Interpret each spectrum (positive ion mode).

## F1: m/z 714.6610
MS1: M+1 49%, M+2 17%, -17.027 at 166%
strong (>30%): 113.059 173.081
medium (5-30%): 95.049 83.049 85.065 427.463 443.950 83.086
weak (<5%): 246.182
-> Level 4: C43H84O6 | [M+NH4]+. It comes off at 17.4 min. Energy setting: 30.

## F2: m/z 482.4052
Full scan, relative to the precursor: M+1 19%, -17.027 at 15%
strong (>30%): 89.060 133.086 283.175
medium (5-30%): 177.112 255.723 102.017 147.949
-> Ion C25H56NO7+, likely [M+NH4]+ of C25H52O7; structure open. Class: Organooxygen compounds. It comes off at 17.4 min. Energy setting: 30.
Candidates for C25H52O7 [M+NH4]+, with the chance of each: CCCCCCCCCCCCCOCCOCCOCCOCCOCCOCCO, p=28%; CCCCCCCCCCCC(C)OCCOCCOCCOCCOCCOCCO (in silico), p=6%; none of these, p=66%

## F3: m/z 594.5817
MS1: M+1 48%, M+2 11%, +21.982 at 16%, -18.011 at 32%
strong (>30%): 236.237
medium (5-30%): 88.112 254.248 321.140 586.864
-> Composition C38H76NO3+; not identified further. Class: Sphingolipids. It comes off at 17.4 min. Energy setting: 30.

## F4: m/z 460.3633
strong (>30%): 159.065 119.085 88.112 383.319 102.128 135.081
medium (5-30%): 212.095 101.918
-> Composition C25H50NO6+; not identified further. It comes off at 17.4 min. Energy setting: 30.

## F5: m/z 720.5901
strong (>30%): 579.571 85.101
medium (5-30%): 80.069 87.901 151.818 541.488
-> Composition C40H83NO7P+; not identified further. Class: Glycerophospholipids. It comes off at 17.4 min. Energy setting: 30.

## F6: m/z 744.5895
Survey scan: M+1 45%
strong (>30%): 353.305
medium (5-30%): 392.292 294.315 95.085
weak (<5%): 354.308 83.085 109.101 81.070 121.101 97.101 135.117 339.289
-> Composition C42H83NO7P+; not identified further. Class: Glycerophospholipids. It comes off at 17.5 min. Energy setting: 30.

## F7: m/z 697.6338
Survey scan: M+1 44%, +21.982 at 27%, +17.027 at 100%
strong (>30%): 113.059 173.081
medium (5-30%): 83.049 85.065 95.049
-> Level 4: C43H84O6 | [M+H]+. It comes off at 17.5 min. Energy setting: 30.

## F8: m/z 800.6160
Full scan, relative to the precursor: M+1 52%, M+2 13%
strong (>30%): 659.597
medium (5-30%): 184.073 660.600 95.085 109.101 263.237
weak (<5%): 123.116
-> Composition C45H87NO8P+; not identified further. Class: Glycerophospholipids. It comes off at 17.5 min. Energy setting: 30.

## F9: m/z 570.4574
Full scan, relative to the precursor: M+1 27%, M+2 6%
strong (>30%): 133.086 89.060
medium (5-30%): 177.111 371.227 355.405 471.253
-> Ion C29H64NO9+, likely [M+NH4]+ of C29H60O9; structure open. Class: Organooxygen compounds. It comes off at 17.5 min. Energy setting: 30.
Candidates for C29H60O9 [M+NH4]+, with the chance of each: CCCCCCCCCCCC(C)OCCOCCOCCOCCOCCOCCOCCOCCO, p=26%; CCCCCCCCCCCCCOCCOCCOCCOCCOCCOCCOCCOCCO, p=14%; CCCCCCCCCCC(CC)OCCOCCOCCOCCOCCOCCOCCOCCO (in silico), p=4%; CCCCCCC(CCCCCC)OCCOCCOCCOCCOCCOCCOCCOCCO (in silico), p=3%; none of these, p=53%

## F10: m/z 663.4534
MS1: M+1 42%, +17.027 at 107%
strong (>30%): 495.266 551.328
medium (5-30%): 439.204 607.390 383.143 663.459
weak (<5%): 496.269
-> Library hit: Tris(2,4-di-tert-butylphenyl)phosphate; C42H63O4P; [M+H]+; CC(C)(C)c1ccc(OP(=O)(Oc2ccc(C(C)(C)C)cc2C(C)(C)C)Oc2ccc(C(C)(C)C)cc2C(C)(C)C)c(C(C)(C)C)c1. A positional isomer or stereoisomer could give the same spectrum. Compound class: Organic acids and derivatives / Organic phosphoric acids and derivatives. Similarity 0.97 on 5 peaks. It comes off at 17.5 min. Energy setting: 30.

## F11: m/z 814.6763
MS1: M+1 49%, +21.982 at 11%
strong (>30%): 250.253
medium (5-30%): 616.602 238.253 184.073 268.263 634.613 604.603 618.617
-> Lipid HexCer 41:1;O3 (C47H91NO9, [M+H]+); chains and positions are not fixed. It comes off at 17.5 min. Energy setting: 30.

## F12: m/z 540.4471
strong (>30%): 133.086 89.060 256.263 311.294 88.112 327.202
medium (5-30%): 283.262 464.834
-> Composition C28H62NO8+; not identified further. Class: Organooxygen compounds. It comes off at 17.5 min. Energy setting: 30.

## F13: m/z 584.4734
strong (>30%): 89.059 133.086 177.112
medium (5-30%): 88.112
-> Composition C30H66NO9+; not identified further. Class: Organooxygen compounds. It comes off at 17.5 min. Energy setting: 30.

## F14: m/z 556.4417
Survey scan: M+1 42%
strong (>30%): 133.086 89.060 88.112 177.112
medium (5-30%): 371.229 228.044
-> Composition C28H62NO9+; not identified further. Class: Organooxygen compounds. It comes off at 17.5 min. Energy setting: 30.

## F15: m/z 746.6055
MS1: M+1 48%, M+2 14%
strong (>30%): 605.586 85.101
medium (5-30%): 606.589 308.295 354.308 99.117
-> Composition C42H85NO7P+; not identified further. Class: Glycerophospholipids. It comes off at 17.5 min. Energy setting: 30.

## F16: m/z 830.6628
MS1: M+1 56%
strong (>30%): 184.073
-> Composition C47H93NO8P+; not identified further. Class: Glycerophospholipids. It comes off at 17.5 min. Energy setting: 30.

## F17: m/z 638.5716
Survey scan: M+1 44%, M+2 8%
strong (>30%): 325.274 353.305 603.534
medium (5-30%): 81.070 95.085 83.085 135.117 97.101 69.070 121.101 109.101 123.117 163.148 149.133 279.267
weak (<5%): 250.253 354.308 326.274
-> DG 17:1_19:1, C39H72O5, [M+NH4]+; diacylglycerol by its class-specific fragments. Chain lengths come from the fragments; sn-positions and double-bond positions are open. It comes off at 17.5 min. Energy setting: 30.

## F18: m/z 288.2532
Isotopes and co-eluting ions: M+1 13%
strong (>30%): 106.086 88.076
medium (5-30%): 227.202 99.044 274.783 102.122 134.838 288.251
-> [M+H]+ of C16H33NO3: Lauryl diethanolamide, CCCCCCCCCCCC(=O)N(CCO)CCO, or an isomer much like it. Class: Fatty Acyls. It comes off at 17.5 min. Energy setting: 30.
Candidates for C16H33NO3 [M+H]+, with the chance of each: Lauryl diethanolamide, CCCCCCCCCCCC(=O)N(CCO)CCO, p=16%; none of these, p=84%

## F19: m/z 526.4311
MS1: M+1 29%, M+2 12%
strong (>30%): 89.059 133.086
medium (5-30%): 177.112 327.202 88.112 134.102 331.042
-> Composition C27H60NO8+; not identified further. Class: Organooxygen compounds. It comes off at 17.5 min. Energy setting: 30.

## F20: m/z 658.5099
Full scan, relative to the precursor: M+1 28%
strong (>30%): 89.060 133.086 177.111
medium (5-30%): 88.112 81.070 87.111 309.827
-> Composition C33H72NO11+; not identified further. Class: Organooxygen compounds. It comes off at 17.5 min. Energy setting: 30.

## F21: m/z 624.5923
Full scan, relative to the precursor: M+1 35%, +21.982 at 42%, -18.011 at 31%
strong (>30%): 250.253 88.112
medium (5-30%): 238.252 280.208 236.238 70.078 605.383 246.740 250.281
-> Composition C39H78NO4+; not identified further. It comes off at 17.5 min. Energy setting: 30.

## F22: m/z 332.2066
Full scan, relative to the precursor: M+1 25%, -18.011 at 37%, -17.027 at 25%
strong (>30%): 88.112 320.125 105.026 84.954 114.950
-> Not annotated. It comes off at 17.5 min. Energy setting: 30.

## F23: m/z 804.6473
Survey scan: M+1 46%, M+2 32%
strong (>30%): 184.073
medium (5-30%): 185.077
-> PC 37:0, C45H90NO8P, [M+H]+; phosphatidylcholine by its class-specific fragments. Sum composition; the individual chains are not resolved. It comes off at 17.5 min. Energy setting: 30.

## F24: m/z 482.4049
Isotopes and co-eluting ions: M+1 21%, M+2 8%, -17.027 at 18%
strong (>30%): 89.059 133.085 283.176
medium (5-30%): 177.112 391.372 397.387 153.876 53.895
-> Ion C25H56NO7+, likely [M+NH4]+ of C25H52O7; structure open. Class: Organooxygen compounds. It comes off at 17.5 min. Energy setting: 30.
Candidates for C25H52O7 [M+NH4]+, with the chance of each: CCCCCCCCCCCCCOCCOCCOCCOCCOCCOCCO, p=28%; CCCCCCCCCCCC(C)OCCOCCOCCOCCOCCOCCO (in silico), p=6%; none of these, p=66%

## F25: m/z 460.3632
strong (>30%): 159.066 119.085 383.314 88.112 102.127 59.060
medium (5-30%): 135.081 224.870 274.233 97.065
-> Composition C25H50NO6+; not identified further. It comes off at 17.5 min. Energy setting: 30.

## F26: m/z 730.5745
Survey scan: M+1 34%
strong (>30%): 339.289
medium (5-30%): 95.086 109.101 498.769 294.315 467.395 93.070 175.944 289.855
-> Composition C41H81NO7P+; not identified further. Class: Glycerophospholipids. It comes off at 17.5 min. Energy setting: 30.

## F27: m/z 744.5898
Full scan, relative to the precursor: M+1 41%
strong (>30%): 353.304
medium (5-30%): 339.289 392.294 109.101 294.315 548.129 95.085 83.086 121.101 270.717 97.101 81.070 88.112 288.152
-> Composition C42H83NO7P+; not identified further. Class: Glycerophospholipids. It comes off at 17.6 min. Energy setting: 30.

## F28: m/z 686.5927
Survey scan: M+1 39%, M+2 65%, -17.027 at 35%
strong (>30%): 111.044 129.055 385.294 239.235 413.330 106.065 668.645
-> Composition C40H80NO7+; not identified further. It comes off at 17.6 min. Energy setting: 30.

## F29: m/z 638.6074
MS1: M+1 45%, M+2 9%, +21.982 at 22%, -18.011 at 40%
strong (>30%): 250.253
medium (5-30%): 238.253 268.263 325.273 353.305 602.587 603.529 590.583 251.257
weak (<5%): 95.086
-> Composition C40H80NO4+; not identified further. It comes off at 17.6 min. Energy setting: 30.

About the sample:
Organism or sample type: Caenorhabditis elegans
MS platform: Thermo Orbitrap ID-X Tribrid
Material: whole worms (day 1 adults)
Medium: NGM plates with OP50, 51 mM NaCl
Method: positive mode lipidomics, C18
Time: day 1 adult
Genotype: wild type
Run details: sample source: C.Elegans tissue
Data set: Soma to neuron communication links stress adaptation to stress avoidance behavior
